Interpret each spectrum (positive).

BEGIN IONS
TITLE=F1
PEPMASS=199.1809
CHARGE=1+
55.9349 4
62.9821 13
74.0967 100 C4H12N+ loss of C7H11NO
75.1000 5
88.9683 5
90.9767 6
100.0757 31 C5H10NO+ loss of C6H13N
106.9920 13
125.0028 9
128.1437 5 C8H18N+ loss of C3H5NO
128.9510 22
135.9457 9
141.1389 9 C8H17N2+ loss of C3H6O
146.9615 7
158.0029 8
158.9614 6
170.1778 10
199.1808 35 precursor
END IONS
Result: Likely formula C11H22N2O ([M+H]+, ion C11H23N2O+). Likely class: Organic carbonic acids and derivatives. Confidence 0.93. Retention time: 4.9 min.
Structure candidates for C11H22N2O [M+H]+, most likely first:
- 0.45 3-cyclohexyl-1,1-diethylurea, CCN(CC)C(=O)NC1CCCCC1
- 0.55 none of these

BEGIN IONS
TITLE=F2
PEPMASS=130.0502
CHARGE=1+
70.0654 12
72.9374 10
78.9972 10
84.0445 100 C4H6NO+ loss of CH2O2
84.0809 10
85.0480 4
86.0965 28
87.0042 9
87.0443 5 C4H7O2+ loss of HNCO
88.0042 6
88.0759 4
88.9527 9
90.9033 13
97.0076 27
113.9639 12
120.0238 8
122.0196 6
130.0502 20 precursor
END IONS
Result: The ion is C5H8NO3+. Confidence 1.00. Retention time: 0.7 min.
Structure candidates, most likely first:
- 0.08 glutamic acid, NC(CCC(=O)O)C(=O)O as [M+H-H2O]+
- 0.07 4-hydroxy-2,3-dihydro-1H-pyrrole-2-carboxylic acid, O=C(O)C1CC(O)=CN1 as [M+H]+
- 0.07 Pyroglutamic acid, O=C1CCC(C(=O)O)N1 as [M+H]+
- 0.78 none of these

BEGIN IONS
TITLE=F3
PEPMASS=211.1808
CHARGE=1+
69.0702 3
80.9481 3
83.0856 4 C6H11+ loss of C6H12N2O
86.0965 100 C5H12N+ loss of C7H11NO
87.0998 6
88.0757 5 C4H10NO+ loss of C8H13N
89.0597 9
111.0805 3
112.0758 45 C6H10NO+ loss of C6H13N
113.0791 4
129.1024 10 C6H13N2O+ loss of C6H10
133.0860 3
139.1233 5 C8H15N2+ loss of C4H8O
141.1388 4 C8H17N2+ loss of C4H6O
149.0599 4
167.1543 7 C10H19N2+ loss of C2H4O
195.1232 5
211.1807 77 precursor
END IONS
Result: Likely formula C12H22N2O ([M+H]+, ion C12H23N2O+). Confidence 0.93. Retention time: 5.0 min.
Structure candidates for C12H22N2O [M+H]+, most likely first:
- 0.14 N-cyclohexylpiperidine-1-carboxamide, O=C(NC1CCCCC1)N1CCCCC1
- 0.86 none of these

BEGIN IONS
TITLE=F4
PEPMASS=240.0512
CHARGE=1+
55.0547 7 C4H7+ loss of C7H7NOS2
73.0651 8 C4H9O+ loss of C7H5NS2
89.0597 7
90.9767 2
100.1122 9
123.0806 3
126.1280 3
133.0863 2
167.1546 2
167.9938 100 C7H6NS2+ loss of C4H8O
168.9977 7
169.9895 4
179.9937 4
222.0406 63 C11H12NS2+ loss of H2O
223.0443 8
224.0363 3
240.0512 43 precursor
END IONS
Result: Likely formula C11H13NOS2 ([M+H]+, ion C11H14NOS2+). Confidence 0.98. Retention time: 5.4 min.
Structure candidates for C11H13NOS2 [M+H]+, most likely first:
- 0.23 3-(1,3-benzothiazol-2-ylsulfanyl)butan-2-ol, CC(O)C(C)Sc1nc2ccccc2s1
- 0.16 1-(1,3-benzothiazol-2-ylsulfanyl)butan-2-ol, CCC(O)CSc1nc2ccccc2s1
- 0.05 4-(1,3-benzothiazol-2-ylsulfanyl)butan-2-ol, CC(O)CCSc1nc2ccccc2s1
- 0.56 none of these

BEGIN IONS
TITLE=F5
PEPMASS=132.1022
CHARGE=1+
60.0448 2 C2H6NO+ loss of C4H8O
70.0654 13 C4H8N+ loss of C2H6O2
72.0810 3 C4H10N+ loss of C2H4O2
72.9374 5
74.0239 5 C2H4NO2+ loss of C4H10
84.0808 1 C5H10N+ loss of CH4O2
86.0965 4 C5H12N+ loss of CH2O2
88.0042 2
88.0393 9 C3H6NO2+ loss of C3H8
88.0757 2 C4H10NO+ loss of C2H4O
89.0020 2
90.9477 2
99.0034 1
113.9639 5
114.0915 17 C6H12NO+ loss of H2O
116.0709 5 C5H10NO2+ loss of CH4
122.0194 4
132.1022 100 precursor
END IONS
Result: Likely formula C6H13NO2 ([M+H]+, ion C6H14NO2+). Confidence 0.94. Retention time: 0.6 min.
Structure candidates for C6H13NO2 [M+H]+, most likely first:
- 0.17 4-(2-Hydroxyethyl)morpholine, OCCN1CCOCC1
- 0.83 none of these

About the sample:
Acquired on: Q Exactive
Study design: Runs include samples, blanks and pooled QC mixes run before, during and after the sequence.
Title: Laboratory UC Berkeley Metabolomics
